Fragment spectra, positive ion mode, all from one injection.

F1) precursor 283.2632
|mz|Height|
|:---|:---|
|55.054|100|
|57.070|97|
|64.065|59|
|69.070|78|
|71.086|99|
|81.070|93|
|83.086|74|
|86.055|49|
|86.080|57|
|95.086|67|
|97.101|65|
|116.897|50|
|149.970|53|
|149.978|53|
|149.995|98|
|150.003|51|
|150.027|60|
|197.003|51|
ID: Main product ions: 83.086 C6H11+, 81.070 C6H9+, 71.086 C5H11+, 69.070 C5H9+, 57.070 C4H9+, 55.054 C4H7+. Ion formula C18H35O2+; adduct and structure open. Retention 13 s. Energy setting: 35.

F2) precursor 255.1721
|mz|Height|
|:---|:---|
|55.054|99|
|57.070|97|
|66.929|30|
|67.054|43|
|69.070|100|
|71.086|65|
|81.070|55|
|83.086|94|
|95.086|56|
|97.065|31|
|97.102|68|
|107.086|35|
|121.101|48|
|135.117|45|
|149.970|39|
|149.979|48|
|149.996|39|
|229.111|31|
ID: C13H28KO2+; most likely C13H28O2 as [M+K]+. No structure assigned. Another ion of the same compound would help confirm this. Retention 41 s. Energy setting: 35.

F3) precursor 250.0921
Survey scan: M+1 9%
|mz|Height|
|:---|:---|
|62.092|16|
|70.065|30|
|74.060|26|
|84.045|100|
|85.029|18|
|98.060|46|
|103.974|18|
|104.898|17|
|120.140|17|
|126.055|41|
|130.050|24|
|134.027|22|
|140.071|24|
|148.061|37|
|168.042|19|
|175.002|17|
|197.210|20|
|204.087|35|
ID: Ion formula C9H16NO7+; adduct and structure open. Retention 48 s. Energy setting: 35.

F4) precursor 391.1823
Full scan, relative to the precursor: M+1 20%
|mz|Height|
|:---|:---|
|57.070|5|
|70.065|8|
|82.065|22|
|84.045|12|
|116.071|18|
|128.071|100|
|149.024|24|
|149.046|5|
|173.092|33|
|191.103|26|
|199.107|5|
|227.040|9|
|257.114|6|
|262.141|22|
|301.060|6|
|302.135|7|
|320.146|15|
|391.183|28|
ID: Fragments: 173.092 C7H13N2O3+, 128.071 C6H10NO2+. C15H27N4O8+; most likely C15H26N4O8 as [M+H]+. No structure assigned. Likely class: Carboxylic acids and derivatives. Retention 50 s. Energy setting: 35.
Chance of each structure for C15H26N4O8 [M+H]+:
alanyl-gamma-glutamyl-meso-diaminopimelic acid, CC(N)C(=O)NC(CCC(=O)NC(CCCC(N)C(=O)O)C(=O)O)C(=O)O (48%)
CC(NC(=O)C(CCCC(N)C(=O)O)NC(=O)CCC(N)C(=O)O)C(=O)O (7%)
not listed (45%)

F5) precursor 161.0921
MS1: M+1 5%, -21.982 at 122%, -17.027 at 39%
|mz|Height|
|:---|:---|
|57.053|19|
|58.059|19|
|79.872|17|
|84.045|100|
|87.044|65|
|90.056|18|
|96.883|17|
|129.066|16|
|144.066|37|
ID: Main product ions: 144.066 C6H10NO3+, 90.056 C3H8NO2+, 87.044 C4H7O2+, 84.045 C4H6NO+. Ion formula C6H13N2O3+; adduct and structure open. Retention 52 s. Energy setting: 35.

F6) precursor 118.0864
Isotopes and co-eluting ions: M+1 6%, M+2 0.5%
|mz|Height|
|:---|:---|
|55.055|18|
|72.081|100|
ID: Assigned ions: 72.081 C4H10N+, 55.055 C4H7+. Ion formula C5H12NO2+; adduct and structure open. Retention 65 s. Energy setting: 35.

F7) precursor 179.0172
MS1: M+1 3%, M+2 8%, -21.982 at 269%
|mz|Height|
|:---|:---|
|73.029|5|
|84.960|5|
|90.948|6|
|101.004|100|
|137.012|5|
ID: Ion formula C4H12NaO2S2+; adduct and structure open. Another ion of the same compound would help confirm this. Retention 66 s. Energy setting: 35.

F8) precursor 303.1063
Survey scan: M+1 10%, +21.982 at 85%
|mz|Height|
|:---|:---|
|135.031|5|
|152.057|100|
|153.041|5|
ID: Fragment formulas: 153.041 C5H5N4O2+, 152.057 C5H6N5O+, 135.031 C5H3N4O+. Ion formula C10H11N10O2+; adduct and structure open. Retention 70 s. Energy setting: 35.

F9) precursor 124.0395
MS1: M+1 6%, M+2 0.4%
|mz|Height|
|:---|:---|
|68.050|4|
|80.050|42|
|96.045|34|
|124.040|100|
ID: Peaks explained: 96.045 C5H6NO+, 80.050 C5H6N+, 68.050 C4H6N+. Ion formula C6H6NO2+; adduct and structure open. Retention 84 s. Energy setting: 35.

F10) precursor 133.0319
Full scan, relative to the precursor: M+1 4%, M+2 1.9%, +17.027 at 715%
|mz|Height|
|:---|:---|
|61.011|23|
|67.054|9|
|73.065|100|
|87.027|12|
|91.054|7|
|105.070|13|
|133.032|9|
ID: Fragment formulas: 87.027 C4H7S+, 73.065 C4H9O+, 67.054 C5H7+, 61.011 C2H5S+. Ion formula C5H9O2S+; adduct and structure open. Retention 87 s. Energy setting: 35.

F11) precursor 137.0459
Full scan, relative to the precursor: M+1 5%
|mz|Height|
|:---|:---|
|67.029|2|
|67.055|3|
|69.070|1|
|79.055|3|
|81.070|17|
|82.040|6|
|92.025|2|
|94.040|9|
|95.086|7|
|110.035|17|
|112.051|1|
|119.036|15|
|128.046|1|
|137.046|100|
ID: Main product ions: 119.036 C5H3N4+, 110.035 C4H4N3O+, 94.040 C4H4N3+, 82.040 C3H4N3+. Neutral formula C5H4N4O ([M+H]+); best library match Hypoxanthine, SMILES O=c1[nH]cnc2[nH]cnc12. Retention 102 s. Energy setting: 35.

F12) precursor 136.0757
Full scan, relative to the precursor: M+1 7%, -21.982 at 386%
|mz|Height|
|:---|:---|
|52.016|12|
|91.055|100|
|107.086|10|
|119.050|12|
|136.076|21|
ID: Assigned ions: 119.050 C8H7O+, 91.055 C7H7+. Ion formula C8H10NO+; adduct and structure open. May be an in-source fragment. Retention 158 s. Energy setting: 35.

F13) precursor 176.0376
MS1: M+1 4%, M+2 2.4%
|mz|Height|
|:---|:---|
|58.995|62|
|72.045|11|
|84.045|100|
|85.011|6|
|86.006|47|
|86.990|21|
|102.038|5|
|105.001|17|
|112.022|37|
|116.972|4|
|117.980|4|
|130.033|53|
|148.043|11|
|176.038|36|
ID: Fragments: 84.045 C4H6NO+, 58.995 C2H3S+. Ion formula C6H10NO3S+; adduct and structure open. Retention 173 s. Energy setting: 35.

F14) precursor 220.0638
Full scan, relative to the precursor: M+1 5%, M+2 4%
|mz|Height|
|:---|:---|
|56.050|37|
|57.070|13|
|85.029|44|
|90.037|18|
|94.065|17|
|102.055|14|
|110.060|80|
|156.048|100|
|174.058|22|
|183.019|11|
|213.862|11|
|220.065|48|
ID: Assigned ions: 174.058 C7H12NO2S+, 156.048 C7H10NOS+, 110.060 C6H8NO+, 90.037 C3H8NS+, 85.029 C4H5O2+, 56.050 C3H6N+. C8H14NO4S+; most likely C8H13NO4S as [M+H]+. No structure assigned. Likely class: Carboxylic acids and derivatives. Retention 193 s. Energy setting: 35.
Chance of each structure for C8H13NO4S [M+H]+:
O=C(O)C=CCNC(CCS)C(=O)O (in silico) (17%)
O=C(O)CCC1NC(C(=O)O)CCS1 (in silico) (3%)
not listed (80%)

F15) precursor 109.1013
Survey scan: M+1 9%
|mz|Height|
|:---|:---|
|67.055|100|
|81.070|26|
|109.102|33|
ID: Main product ions: 81.070 C6H9+, 67.055 C5H7+. Ion formula C8H13+; adduct and structure open. Retention 200 s. Energy setting: 35.

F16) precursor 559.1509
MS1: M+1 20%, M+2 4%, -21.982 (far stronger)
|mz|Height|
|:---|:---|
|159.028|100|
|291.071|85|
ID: Fragments: 291.071 C10H12N4NaO5+, 159.028 C5H4N4NaO+. Ion formula C20H24N8NaO10+; adduct and structure open. Retention 234 s. Energy setting: 35.

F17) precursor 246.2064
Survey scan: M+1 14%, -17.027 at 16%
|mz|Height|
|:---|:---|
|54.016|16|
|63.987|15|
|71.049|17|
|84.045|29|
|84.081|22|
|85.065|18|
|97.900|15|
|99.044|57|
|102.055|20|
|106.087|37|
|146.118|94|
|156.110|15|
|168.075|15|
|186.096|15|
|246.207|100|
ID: Assigned ions: 146.118 C7H16NO2+, 99.044 C5H7O2+. Ion formula C13H28NO3+; adduct and structure open. Retention 254 s. Energy setting: 35.
Chance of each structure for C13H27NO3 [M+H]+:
CC(C)(O)CON1C(C)(C)CC(O)CC1(C)C (13%)
not listed (87%)

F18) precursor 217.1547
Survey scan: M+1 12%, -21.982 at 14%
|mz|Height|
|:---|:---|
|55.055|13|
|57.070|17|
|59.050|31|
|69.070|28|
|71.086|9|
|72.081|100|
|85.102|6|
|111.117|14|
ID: Fragment formulas: 72.081 C4H10N+, 69.070 C5H9+, 59.050 C3H7O+, 57.070 C4H9+. C10H21N2O3+; most likely C10H20N2O3 as [M+H]+. No structure assigned. Likely class: Carboxylic acids and derivatives. Retention 258 s. Energy setting: 35.

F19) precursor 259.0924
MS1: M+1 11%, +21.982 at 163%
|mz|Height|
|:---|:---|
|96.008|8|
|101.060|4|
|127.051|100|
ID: Ion formula C10H15N2O6+; adduct and structure open. Retention 270 s. Energy setting: 35.
Chance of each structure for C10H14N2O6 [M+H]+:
5-Methyluridine, Cc1cn(C2OC(CO)C(O)C2O)c(=O)[nH]c1=O (7%)
3-Methyluridine, Cn1c(=O)ccn(C2OC(CO)C(O)C2O)c1=O (4%)
not listed (89%)

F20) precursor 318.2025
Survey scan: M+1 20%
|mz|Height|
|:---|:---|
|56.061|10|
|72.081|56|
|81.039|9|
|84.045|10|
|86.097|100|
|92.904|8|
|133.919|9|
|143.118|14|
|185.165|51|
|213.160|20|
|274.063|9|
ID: Peaks explained: 185.165 C10H21N2O+, 86.097 C5H12N+, 72.081 C4H10N+. C14H28N3O5+; most likely C14H27N3O5 as [M+H]+. No structure assigned. Retention 280 s. Energy setting: 35.
Chance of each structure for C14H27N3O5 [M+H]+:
Val-Ile-Ser, CCC(C)C(NC(=O)C(N)C(C)C)C(=O)NC(CO)C(=O)O (13%)
Val-Leu-Ser, CC(C)CC(NC(=O)C(N)C(C)C)C(=O)NC(CO)C(=O)O (6%)
Ile-Val-Ser, CCC(C)C(N)C(=O)NC(C(=O)NC(CO)C(=O)O)C(C)C (6%)
Leu-Val-Ser, CC(C)CC(N)C(=O)NC(C(=O)NC(CO)C(=O)O)C(C)C (3%)
not listed (72%)

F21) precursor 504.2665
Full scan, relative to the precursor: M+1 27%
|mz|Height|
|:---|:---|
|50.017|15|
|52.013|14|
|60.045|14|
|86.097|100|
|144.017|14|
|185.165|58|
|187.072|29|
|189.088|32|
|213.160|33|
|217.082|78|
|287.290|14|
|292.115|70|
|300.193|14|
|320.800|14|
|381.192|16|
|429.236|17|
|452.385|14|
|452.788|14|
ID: Peaks explained: 292.115 C10H18N3O7+, 217.082 C8H13N2O5+, 86.097 C5H12N+. C21H38N5O9+; most likely C21H37N5O9 as [M+H]+. No structure assigned. Retention 289 s. Energy setting: 35.

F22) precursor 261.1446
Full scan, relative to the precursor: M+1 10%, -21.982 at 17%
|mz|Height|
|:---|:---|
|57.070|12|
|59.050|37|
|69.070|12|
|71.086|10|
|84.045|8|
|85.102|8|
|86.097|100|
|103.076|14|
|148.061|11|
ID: Main product ions: 103.076 C5H11O2+, 86.097 C5H12N+, 59.050 C3H7O+, 57.070 C4H9+. Ion formula C11H21N2O5+; adduct and structure open. Likely class: Carboxylic acids and derivatives. Retention 290 s. Energy setting: 35.

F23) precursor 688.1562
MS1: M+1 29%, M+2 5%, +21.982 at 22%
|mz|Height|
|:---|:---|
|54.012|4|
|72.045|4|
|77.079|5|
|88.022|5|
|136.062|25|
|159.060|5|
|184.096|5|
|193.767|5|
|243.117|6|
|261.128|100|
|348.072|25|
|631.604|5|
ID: 3'-Dephosphocoenzyme A, CC(C)(COP(=O)(O)OP(=O)(O)OCC1OC(n2cnc3c(N)ncnc32)C(O)C1O)C(O)C(=O)NCCC(=O)NCCS; C21H35N7O13P2S, [M+H]+. No standard was run. Retention 291 s. Energy setting: 35.
Chance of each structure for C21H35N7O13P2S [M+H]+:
3'-Dephosphocoenzyme A, CC(C)(COP(=O)(O)OP(=O)(O)OCC1OC(n2cnc3c(N)ncnc32)C(O)C1O)C(O)C(=O)NCCC(=O)NCCS (97%)
not listed (3%)

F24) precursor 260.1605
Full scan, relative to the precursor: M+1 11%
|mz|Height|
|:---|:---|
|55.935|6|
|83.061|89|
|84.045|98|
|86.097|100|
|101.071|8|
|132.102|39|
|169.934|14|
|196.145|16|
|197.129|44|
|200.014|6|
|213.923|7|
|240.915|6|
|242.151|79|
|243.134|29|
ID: Assigned ions: 86.097 C5H12N+, 84.045 C4H6NO+, 83.061 C4H7N2+. C11H22N3O4+; most likely C11H21N3O4 as [M+H]+. No structure assigned. Likely class: Carboxylic acids and derivatives. Retention 292 s. Energy setting: 35.
Chance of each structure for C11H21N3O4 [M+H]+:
Gln-Ile, CCC(C)C(NC(=O)C(N)CCC(N)=O)C(=O)O (10%)
Gln-Leu, CC(C)CC(NC(=O)C(N)CCC(N)=O)C(=O)O (6%)
not listed (84%)

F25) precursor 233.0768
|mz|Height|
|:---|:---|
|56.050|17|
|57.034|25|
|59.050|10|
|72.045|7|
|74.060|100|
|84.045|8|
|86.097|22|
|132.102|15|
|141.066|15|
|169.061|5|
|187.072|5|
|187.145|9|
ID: Assigned ions: 86.097 C5H12N+, 74.060 C3H8NO+, 57.034 C3H5O+. Ion formula C8H13N2O6+; adduct and structure open. Likely class: Carboxylic acids and derivatives. Retention 298 s. Energy setting: 35.
Chance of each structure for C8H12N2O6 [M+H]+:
CC(NC(=O)C(=O)NC(C)C(=O)O)C(=O)O (18%)
not listed (82%)

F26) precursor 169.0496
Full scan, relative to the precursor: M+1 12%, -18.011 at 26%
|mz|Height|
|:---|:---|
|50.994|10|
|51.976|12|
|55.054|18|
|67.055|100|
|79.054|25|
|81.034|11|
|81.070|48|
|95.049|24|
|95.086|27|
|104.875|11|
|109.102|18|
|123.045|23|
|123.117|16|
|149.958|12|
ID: Fragment formulas: 81.070 C6H9+, 79.054 C6H7+, 67.055 C5H7+. Ion formula C8H9O4+; adduct and structure open. Retention 300 s. Energy setting: 35.

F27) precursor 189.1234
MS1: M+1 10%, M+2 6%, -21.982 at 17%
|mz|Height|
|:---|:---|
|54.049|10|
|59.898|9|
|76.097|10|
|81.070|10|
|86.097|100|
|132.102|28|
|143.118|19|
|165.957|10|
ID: Main product ions: 143.118 C7H15N2O+, 132.102 C6H14NO2+, 86.097 C5H12N+, 81.070 C6H9+. C8H17N2O3+; most likely C8H16N2O3 as [M+H]+. No structure assigned. Retention 300 s. Energy setting: 35.
Chance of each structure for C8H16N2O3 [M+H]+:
Gly-Ile, CCC(C)C(NC(=O)CN)C(=O)O (15%)
Gly-Leu, CC(C)CC(NC(=O)CN)C(=O)O (12%)
not listed (73%)

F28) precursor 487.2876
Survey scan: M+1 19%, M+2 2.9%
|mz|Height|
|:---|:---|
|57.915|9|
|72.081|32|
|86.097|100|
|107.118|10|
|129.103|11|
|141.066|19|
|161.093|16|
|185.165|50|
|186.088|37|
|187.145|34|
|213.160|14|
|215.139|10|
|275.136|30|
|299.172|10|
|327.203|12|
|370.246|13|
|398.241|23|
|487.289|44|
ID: Assigned ions: 187.145 C9H19N2O2+, 186.088 C7H12N3O3+, 185.165 C10H21N2O+, 86.097 C5H12N+. C21H39N6O7+; most likely C21H38N6O7 as [M+H]+. No structure assigned. Likely class: Polypeptides. Retention 319 s. Energy setting: 35.

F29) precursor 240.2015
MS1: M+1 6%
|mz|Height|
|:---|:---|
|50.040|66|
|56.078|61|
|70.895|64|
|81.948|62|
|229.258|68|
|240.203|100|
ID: Unassigned. Retention 349 s. Energy setting: 35.

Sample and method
Source: Vibrio cholerae
Acquired on: Thermo Fusion Orbitrap
Strain: N16961 background
Material: bacterial cells
Method: rp pos
This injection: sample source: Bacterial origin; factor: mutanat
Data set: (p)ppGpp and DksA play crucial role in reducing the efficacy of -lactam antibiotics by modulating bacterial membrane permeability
